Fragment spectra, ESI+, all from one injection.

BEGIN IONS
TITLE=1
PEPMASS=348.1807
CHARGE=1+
60.0276 9
68.9974 7 C3HO2+
84.0446 12 C4H6NO+
102.0551 19 C4H8NO2+
105.0699 9 C8H9+
126.0187 13 C5H4NO3+
131.0857 17 C10H11+
139.0729 7
144.0659 11 C6H10NO3+
152.0343 52 C7H6NO3+ (C12H20O2 lost)
154.0500 10 C7H8NO3+ (C12H18O2 lost)
159.1170 34
161.1325 16
170.0448 31 C7H8NO4+ (C12H18O lost)
187.1117 15 C13H15O+ (C6H11NO4 lost)
188.0554 100 C7H10NO5+ (C12H16 lost)
189.0586 9
286.1434 40 C17H20NO3+ (C2H6O2 lost)
302.1742 7 C18H24NO3+ (CH2O2 lost)
325.1135 8
330.1696 13 C19H24NO4+ (H2O lost)
348.1838 11 precursor
END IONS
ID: Likely formula C19H25NO5 ([M+H]+, ion C19H26NO5+). (p = 0.91). Eluted at 2.4 min.

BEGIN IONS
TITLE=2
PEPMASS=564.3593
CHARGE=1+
87.0442 11 C4H7O2+
89.0597 100 C4H9O2+
90.0632 3
107.0703 3
131.0703 3 C6H11O3+
133.0860 54 C6H13O3+
134.0896 3
177.1119 7 C8H17O4+
END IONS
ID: C24H50O13, [M+NH4]+: dodecaethylene glycol or an isomer (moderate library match). OCCOCCOCCOCCOCCOCCOCCOCCOCCOCCOCCOCCO. Eluted at 2.2 min.

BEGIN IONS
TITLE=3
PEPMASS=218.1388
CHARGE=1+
70.0653 80 C4H8N+ (C6H12O4 lost)
73.0285 76 C3H5O2+ (C7H15NO2 lost)
87.0442 58 C4H7O2+ (C6H13NO2 lost)
100.0394 24 C4H6NO2+ (C6H14O2 lost)
109.0649 36 C7H9O+ (C3H11NO3 lost)
130.0863 20 C6H12NO2+ (C4H8O2 lost)
132.1020 30 C6H14NO2+ (C4H6O2 lost)
139.0755 37 C8H11O2+ (C2H9NO2 lost)
141.0909 30 C8H13O2+ (C2H7NO2 lost)
142.0499 34
153.9370 20
156.1021 25 C8H14NO2+ (C2H6O2 lost)
158.0600 28
158.1177 31 C8H16NO2+ (C2H4O2 lost)
160.0607 21 C6H10NO4+ (C4H10 lost)
174.1128 21 C8H16NO3+ (C2H4O lost)
176.9719 55
183.1013 26 C10H15O3+ (H2O + NH3 lost)
194.9832 36
196.9568 23
216.1230 19
218.1385 100 precursor
END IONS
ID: Ion formula C10H20NO4+; adduct and structure open. (p = 0.98). Eluted at 1.0 min.

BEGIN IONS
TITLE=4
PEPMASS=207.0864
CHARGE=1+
73.0285 100 C3H5O2+ (C5H10O4 lost)
74.0319 3
84.9598 21
89.0599 2
102.9704 4
125.0710 3
125.9864 7
143.9969 10
179.1180 10
181.0972 5
END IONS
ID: Ion formula C8H15O6+; adduct and structure open. This ion alone may not settle the call. (p = 0.93). Eluted at 0.9 min.

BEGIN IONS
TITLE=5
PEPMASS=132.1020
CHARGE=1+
58.0655 6 C3H8N+ (C3H6O2 lost)
70.0653 100 C4H8N+ (C2H6O2 lost)
71.0493 4
71.0686 8
72.0810 4 C4H10N+ (C2H4O2 lost)
73.0285 16 C3H5O2+ (C3H9N lost)
75.0442 5 C3H7O2+ (C3H7N lost)
85.0649 2
86.0601 6 C4H8NO+ (C2H6O lost)
86.0965 3
87.0442 2
89.0598 45 C4H9O2+ (C2H5N lost)
90.0632 5
97.0076 2
107.9506 2
115.0754 9 C6H11O2+ (NH3 lost)
122.0197 4
125.9611 3
127.0729 3
130.0864 10
132.1020 46 precursor
END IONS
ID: Likely formula C6H13NO2 ([M+H]+, ion C6H14NO2+). (p = 0.94). Eluted at 0.8 min.

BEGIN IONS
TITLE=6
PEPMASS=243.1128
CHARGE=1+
70.0653 24 C4H8N+ (C10H7NO2 lost)
73.0285 6 C3H5O2+ (C11H10N2 lost)
86.0601 6 C4H8NO+ (C10H7NO lost)
86.0963 5
91.0543 4
116.0705 8 C5H10NO2+ (C9H5N lost)
120.0808 4
139.0728 4
152.0578 5
153.0393 4
160.1120 7 C11H14N+ (C3HNO2 lost)
170.0961 4
180.0633 12
187.1230 64 C12H15N2+ (C2O2 lost)
188.1266 7
197.1282 9
211.1447 5
215.1180 100 C13H15N2O+ (CO lost)
216.1216 12
221.9307 8
225.1228 4
243.1127 26 precursor
END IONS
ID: Ion formula C14H15N2O2+; adduct and structure open. This ion alone may not settle the call. (p = 0.97). Eluted at 1.8 min.

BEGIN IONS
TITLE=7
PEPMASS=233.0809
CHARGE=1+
72.0807 1
73.0285 4 C3H5O2+ (C10H8O2 lost)
85.0759 1
113.0710 2
113.9640 1
145.9659 1
151.9766 1
161.9609 1
163.9409 2
167.0539 1
174.1130 3
177.0909 1 C11H13O2+ (C2O2 lost)
179.9713 2
181.9506 2
190.0623 2 C11H10O3+•
191.9713 1
204.0790 2 C12H12O3+•
205.0858 15 C12H13O3+ (CO lost)
206.0891 2
211.9415 2
231.0652 4
233.0806 100 precursor
END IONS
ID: Likely formula C13H12O4 ([M+H]+, ion C13H13O4+). (p = 0.94). Eluted at 1.9 min.

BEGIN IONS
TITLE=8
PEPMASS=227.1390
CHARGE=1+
73.0285 2
86.0601 9 C4H8NO+ (C7H11NO2 lost)
86.0965 100 C5H12N+ (C6H7NO3 lost)
87.0998 5
114.0550 13 C5H8NO2+ (C6H11NO lost)
114.0914 10 C6H12NO+ (C5H7NO2 lost)
125.0709 2
154.1227 4 C9H16NO+ (C2H3NO2 lost)
163.9405 5
181.1336 8 C10H17N2O+ (CH2O2 lost)
181.9508 3
209.1284 6 C11H17N2O2+ (H2O lost)
227.1390 82 precursor
END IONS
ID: Likely formula C11H18N2O3 ([M+H]+, ion C11H19N2O3+). Class: Carboxylic acids and derivatives. (p = 0.83). Eluted at 1.0 min.
Ranked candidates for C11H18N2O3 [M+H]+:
- cyclo(L-Leu-L-4-Hyp), CC(C)CC1NC(=O)C2CC(O)CN2C1=O, p=0.15
- CC(C)CC1NC(=O)C2C(O)CCN2C1=O, p=0.11
- CCC(C)C1NC(=O)C2CC(O)CN2C1=O, p=0.06
- CCC(C)C1NC(=O)C2C(O)CCN2C1=O, p=0.04
- CC(C)CC1N=C(O)C2CCC(O)N2C1=O, p=0.03
- something else, p=0.61

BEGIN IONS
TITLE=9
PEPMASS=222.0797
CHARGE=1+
73.0285 23 C3H5O2+ (C5H11NO2S lost)
88.0394 11 C3H6NO2+ (C5H10O2S lost)
98.0601 10 C5H8NO+ (C3H8O3S lost)
113.9637 2
155.9748 4
156.9828 3
158.0813 100 C7H12NO3+ (CH4OS lost)
159.0847 7
159.9692 3
177.9564 3
180.0690 5 C6H14NO3S+ (C2H2O lost)
192.9794 3
200.9724 5
END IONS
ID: Likely formula C8H15NO4S ([M+H]+, ion C8H16NO4S+). (p = 0.94). Eluted at 0.6 min.

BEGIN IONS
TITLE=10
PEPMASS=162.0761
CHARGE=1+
58.0655 7 C3H8N+ (C3H4O4 lost)
70.0653 13 C4H8N+ (C2H4O4 lost)
72.0446 8 C3H6NO+ (C3H6O3 lost)
72.0809 6 C4H10N+ (C2H2O4 lost)
73.0285 100 C3H5O2+ (C3H7NO2 lost)
74.0601 6 C3H8NO+ (C3H4O3 lost)
76.0758 6 C3H10NO+ (C3H2O3 lost)
82.0139 6
83.0856 5
84.9598 9
86.0601 13 C4H8NO+ (C2H4O3 lost)
87.0441 8 C4H7O2+ (C2H5NO2 lost)
100.0244 49
100.0758 7 C5H10NO+ (CH2O3 lost)
100.1121 6
113.9638 11
118.0350 27
123.0403 5
131.9743 7
132.0256 7
160.0973 6
160.1332 12
END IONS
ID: Ion formula C6H12NO4+; adduct and structure open. (p = 0.99). Eluted at 0.8 min.

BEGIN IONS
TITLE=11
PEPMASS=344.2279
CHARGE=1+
73.0285 4
87.0442 4 C4H7O2+
89.0598 100 C4H9O2+ from *CCOCCO
90.0630 4
107.0705 3
127.0728 2
133.0860 67 C6H13O3+ from *CCOCCOCCO
134.0894 4
177.1124 13 C8H17O4+ from *CCOCCOCCOCCO
327.2012 5 C14H31O8+ (NH3 lost)
END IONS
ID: C14H30O8, seen as [M+NH4]+; assigned to heptaethylene glycol, OCCOCCOCCOCCOCCOCCOCCO. (p = 0.96). Eluted at 0.8 min.
Ranked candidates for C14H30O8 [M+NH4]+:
- heptaethylene glycol, OCCOCCOCCOCCOCCOCCOCCO, p=0.96
- something else, p=0.04

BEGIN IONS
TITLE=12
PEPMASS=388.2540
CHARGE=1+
87.0443 4 C4H7O2+
89.0598 100 C4H9O2+ from *CCOCCO
90.0630 3
107.0705 2
133.0860 63 C6H13O3+ from *CCOCCOCCO
134.0893 4
177.1122 11 C8H17O4+ from *CCOCCOCCOCCO
END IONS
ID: C16H34O9, seen as [M+NH4]+; assigned to Octaethylene glycol, OCCOCCOCCOCCOCCOCCOCCOCCO. (p = 0.91). Eluted at 1.0 min.
Ranked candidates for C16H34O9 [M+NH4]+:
- Octaethylene glycol, OCCOCCOCCOCCOCCOCCOCCOCCO, p=0.91
- something else, p=0.09

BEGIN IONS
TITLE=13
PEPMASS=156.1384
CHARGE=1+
58.0655 100 C3H8N+ (C6H10O lost)
59.0688 3
72.9372 10
83.0492 9 C5H7O+ (C4H11N lost)
99.0918 3
113.9638 34
115.9642 4
127.0728 4
131.9743 10
156.1384 49 precursor
END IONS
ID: Likely formula C9H17NO ([M+H]+, ion C9H18NO+). (p = 0.95). Eluted at 0.6 min.
Ranked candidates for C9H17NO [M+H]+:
- Triacetonamine, CC1(C)CC(=O)CC(C)(C)N1, p=0.47
- something else, p=0.53

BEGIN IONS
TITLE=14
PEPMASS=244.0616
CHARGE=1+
70.0653 2
73.0286 3
139.0728 7 C6H12NaO2+ (C2H3NO2S lost)
151.0723 3
153.0398 35
177.0072 2
180.0632 100 C7H11NNaO3+ (CH4OS lost)
181.0667 8
195.0179 3
218.9832 4
219.9355 2
219.9852 2
220.9792 2
221.9307 32
222.9321 2
239.9411 5
244.0614 29 precursor
END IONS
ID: Likely formula C8H15NO4S ([M+Na]+, ion C8H15NNaO4S+). This ion alone may not settle the call. (p = 0.92). Eluted at 0.6 min.

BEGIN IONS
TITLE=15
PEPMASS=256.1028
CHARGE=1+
70.0652 4
73.0285 100 C3H5O2+ (C5H13NO6 lost)
84.9599 5
87.0442 27 C4H7O2+ (C4H11NO6 lost)
89.0598 31 C4H9O2+ (C4H9NO6 lost)
99.0442 4 C5H7O2+ (C3H11NO6 lost)
103.0391 4 C4H7O3+ (C4H11NO5 lost)
109.0760 7
110.0598 4
113.0598 15 C6H9O2+ (C2H9NO6 lost)
128.0706 6
133.0861 15 C6H13O3+ (C2H5NO5 lost)
136.0605 29
139.0727 18
149.0442 4 C5H9O5+ (C3H9NO3 lost)
155.9748 3
171.1130 6
180.1016 4
195.1132 2
208.9550 7
223.1436 4
239.1451 7
END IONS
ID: Ion formula C8H18NO8+; adduct and structure open. (p = 0.94). Eluted at 0.7 min.

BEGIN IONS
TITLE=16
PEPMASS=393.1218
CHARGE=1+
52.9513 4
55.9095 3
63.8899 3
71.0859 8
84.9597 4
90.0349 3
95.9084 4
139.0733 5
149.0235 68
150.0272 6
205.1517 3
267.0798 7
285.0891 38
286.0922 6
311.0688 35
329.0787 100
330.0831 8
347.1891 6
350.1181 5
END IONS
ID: Unknown. Eluted at 1.8 min.

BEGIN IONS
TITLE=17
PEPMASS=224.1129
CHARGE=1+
73.0285 100 C3H5O2+ (C5H13NO4 lost)
74.0319 3
84.0808 3
86.0601 2
89.0597 3
113.0709 2
113.9638 6
141.9587 5
151.0967 2
151.1232 2
155.9747 11
156.9833 8
158.0814 4
159.9692 8
161.9696 2
174.9939 2
177.9565 7
179.1181 3
197.1286 5
200.9723 10
END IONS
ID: Likely formula C8H14O6 ([M+NH4]+, ion C8H18NO6+). (p = 0.94). Eluted at 1.0 min.
Ranked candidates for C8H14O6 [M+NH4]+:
- 2-[2-(2-formyloxyethoxy)ethoxy]ethyl formate, O=COCCOCCOCCOC=O, p=0.18
- 2-[2-(1,3-dioxolan-2-yloxy)ethoxy]-1,3-dioxolane, C1COC(OCCOC2OCCO2)O1, p=0.07
- something else, p=0.75

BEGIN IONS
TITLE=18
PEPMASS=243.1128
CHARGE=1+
85.0761 3
91.0540 3
127.0754 2
152.0583 3
160.1121 11 C11H14N+ (C3HNO2 lost)
170.0965 6 C12H12N+ (C2H3NO2 lost)
187.1230 100 C12H15N2+ (C2O2 lost)
188.1264 12
211.1443 4
215.1179 77 C13H15N2O+ (CO lost)
216.1214 11
243.1128 7 precursor
END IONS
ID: Ion formula C14H15N2O2+; adduct and structure open. This ion alone may not settle the call. (p = 0.98). Eluted at 1.4 min.

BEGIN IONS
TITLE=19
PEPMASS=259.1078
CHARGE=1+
68.0496 4
73.0286 3
86.0601 22 C4H8NO+ (C10H7NO2 lost)
91.0543 11 C7H7+ (C7H8N2O3 lost)
113.0710 26 C5H9N2O+ (C9H6O2 lost)
118.0652 20 C8H8N+ (C6H7NO3 lost)
120.0808 13 C8H10N+ (C6H5NO3 lost)
141.0160 21
141.0657 4
146.0601 4
168.0808 12 C12H10N+ (C2H5NO3 lost)
185.1074 55 C12H13N2+ (C2H2O3 lost)
186.1107 8
203.1179 27 C12H15N2O+ (C2O2 lost)
204.1211 3
213.1015 4
215.1184 5 C13H15N2O+ (CO2 lost)
231.1128 100 C13H15N2O2+ (CO lost)
232.1159 13
237.9083 8
255.9199 4
259.1078 24 precursor
END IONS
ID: Ion formula C14H15N2O3+; adduct and structure open. (p = 0.99). Eluted at 1.2 min.
Ranked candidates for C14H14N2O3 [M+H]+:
- O=C1NC(=Cc2ccccc2)C(=O)N2CC(O)CC12 (in silico), p=0.19
- O=C1C(=Cc2ccccc2)NC(=O)C2(O)CCCN12, p=0.04
- something else, p=0.77

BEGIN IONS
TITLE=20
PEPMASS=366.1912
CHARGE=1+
100.0392 17 C4H6NO2+
102.0552 13 C4H8NO2+
126.0189 14 C5H4NO3+
144.0654 19 C6H10NO3+
147.1167 16 C11H15+
149.1326 26 C11H17+
152.0342 41 C7H6NO3+
156.0656 15 C7H10NO3+
159.1172 13
161.1326 84
170.0451 20 C7H8NO4+ (C12H20O2 lost)
177.1275 22 C12H17O+ (C7H11NO5 lost)
179.1433 23 C12H19O+ (C7H9NO5 lost)
188.0553 100 C7H10NO5+ (C12H18O lost)
205.1223 23 C13H17O2+ (C6H11NO4 lost)
258.1486 42 C16H20NO2+ (C3H8O4 lost)
286.1436 21 C17H20NO3+ (C2H8O3 lost)
302.1746 44 C18H24NO3+ (CH2O2 + H2O lost)
304.1543 36 C17H22NO4+ (C2H6O2 lost)
322.1647 28 C17H24NO5+ (C2H4O lost)
348.1806 24 C19H26NO5+ (H2O lost)
366.1915 65 precursor
END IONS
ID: Likely formula C19H27NO6 ([M+H]+, ion C19H28NO6+). (p = 0.94). Eluted at 2.0 min.

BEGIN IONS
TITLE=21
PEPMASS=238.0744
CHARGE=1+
56.0499 22 C3H6N+ (C5H10O5S lost)
70.0653 7 C4H8N+ (C4H8O5S lost)
73.0285 44 C3H5O2+ (C5H11NO3S lost)
84.9598 4
87.0442 11 C4H7O2+ (C4H9NO3S lost)
89.0598 43 C4H9O2+ (C4H7NO3S lost)
98.0602 32 C5H8NO+ (C3H8O4S lost)
103.0392 4
110.0602 11 C6H8NO+ (C2H8O4S lost)
113.0597 10 C6H9O2+ (C2H7NO3S lost)
132.1017 3
133.0860 13 C6H13O3+ (C2H3NO2S lost)
136.0429 53 C4H10NO2S+ (C4H6O3 lost)
153.1023 4
155.9751 4
178.0534 16 C6H12NO3S+ (C2H4O2 lost)
180.1009 4
181.1228 4
196.0640 100 C6H14NO4S+ (C2H2O lost)
197.0663 7
206.0486 7 C7H12NO4S+ (CH4O lost)
213.9223 5
END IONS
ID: Likely formula C8H15NO5S ([M+H]+, ion C8H16NO5S+). Class: Carboxylic acids and derivatives. (p = 0.96). Eluted at 0.8 min.
Ranked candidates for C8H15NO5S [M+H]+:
- methyl (2S)-2-acetamido-4-methylsulfonylbutanoate, COC(=O)C(CCS(C)(=O)=O)NC(C)=O (in silico), p=0.13
- something else, p=0.87

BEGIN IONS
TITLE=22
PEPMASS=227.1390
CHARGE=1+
70.0653 4
73.0285 2
86.0601 9 C4H8NO+ (C7H11NO2 lost)
86.0965 100 C5H12N+ (C6H7NO3 lost)
87.0998 5
114.0551 13 C5H8NO2+ (C6H11NO lost)
114.0915 9 C6H12NO+ (C5H7NO2 lost)
128.9509 4
154.1228 3
163.9402 9
181.1336 8 C10H17N2O+ (CH2O2 lost)
181.9508 8
209.1288 4 C11H17N2O2+ (H2O lost)
227.1391 76 precursor
END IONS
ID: Likely formula C11H18N2O3 ([M+H]+, ion C11H19N2O3+). Class: Carboxylic acids and derivatives. (p = 0.82). Eluted at 1.5 min.
Ranked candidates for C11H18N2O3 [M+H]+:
- cyclo(L-Leu-L-4-Hyp), CC(C)CC1NC(=O)C2CC(O)CN2C1=O, p=0.15
- CC(C)CC1NC(=O)C2C(O)CCN2C1=O, p=0.11
- CCC(C)C1NC(=O)C2CC(O)CN2C1=O, p=0.06
- CCC(C)C1NC(=O)C2C(O)CCN2C1=O, p=0.04
- CC(C)CC1N=C(O)C2CCC(O)N2C1=O, p=0.03
- something else, p=0.61

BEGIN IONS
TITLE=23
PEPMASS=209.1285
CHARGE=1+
69.0700 3
70.0653 37 C4H8N+ (C7H9NO2 lost)
73.0285 27 C3H5O2+ (C8H12N2 lost)
74.0317 2
84.9598 19
86.0603 3
98.0601 61 C5H8NO+ (C6H9NO lost)
102.9704 2
113.0710 8 C5H9N2O+ (C6H8O lost)
124.1122 8 C8H14N+ (C3H3NO2 lost)
125.0710 6 C6H9N2O+ (C5H8O lost)
125.9864 6
126.0551 19 C6H8NO2+ (C5H9N lost)
143.9969 6
153.1387 78 C9H17N2+ (C2O2 lost)
154.1423 7
165.1026 5 C9H13N2O+ (C2H4O lost)
181.0995 6
181.1336 100 C10H17N2O+ (CO lost)
182.1373 8
183.1129 48 C9H15N2O2+ (C2H2 lost)
209.1286 26 precursor
END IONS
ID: Ion formula C11H17N2O2+; adduct and structure open. This ion alone may not settle the call. (p = 0.98). Eluted at 1.0 min.

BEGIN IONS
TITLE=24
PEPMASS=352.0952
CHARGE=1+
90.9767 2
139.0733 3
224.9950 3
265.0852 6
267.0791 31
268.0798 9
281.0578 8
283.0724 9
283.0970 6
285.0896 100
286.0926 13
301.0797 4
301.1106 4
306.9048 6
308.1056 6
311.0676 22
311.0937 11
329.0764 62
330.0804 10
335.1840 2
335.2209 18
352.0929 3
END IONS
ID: Unknown. Eluted at 1.7 min.

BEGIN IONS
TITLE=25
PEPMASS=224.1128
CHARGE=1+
73.0285 100 C3H5O2+ (C5H13NO4 lost)
74.0317 3
84.0807 4
86.0601 4
89.0598 3
112.0759 5
113.0710 4
113.9638 10
131.9743 4
140.0708 3
141.9588 9
151.0965 3
155.9747 17
156.9831 15
158.0815 4
159.9691 13
161.9700 3
174.9934 4
177.9564 14
197.1288 4
200.9724 20
201.9733 3
END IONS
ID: Likely formula C8H14O6 ([M+NH4]+, ion C8H18NO6+). (p = 0.94). Eluted at 1.4 min.
Ranked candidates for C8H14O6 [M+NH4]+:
- 2-[2-(2-formyloxyethoxy)ethoxy]ethyl formate, O=COCCOCCOCCOC=O, p=0.18
- 2-[2-(1,3-dioxolan-2-yloxy)ethoxy]-1,3-dioxolane, C1COC(OCCOC2OCCO2)O1, p=0.07
- something else, p=0.75

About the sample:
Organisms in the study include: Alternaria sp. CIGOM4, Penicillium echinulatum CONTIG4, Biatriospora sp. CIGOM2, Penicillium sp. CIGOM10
Instrument: Q Exactive Plus
Material: fungal solid rice culture extract
Extract: methanol-chloroform 1:1, defatted with hexane
Data set: SELECTED DEEP SEA SEDIMENT FUNGI CIGOM 20211012
Tags: marine fungi, deep-sea sediments, metabolomics
MassIVE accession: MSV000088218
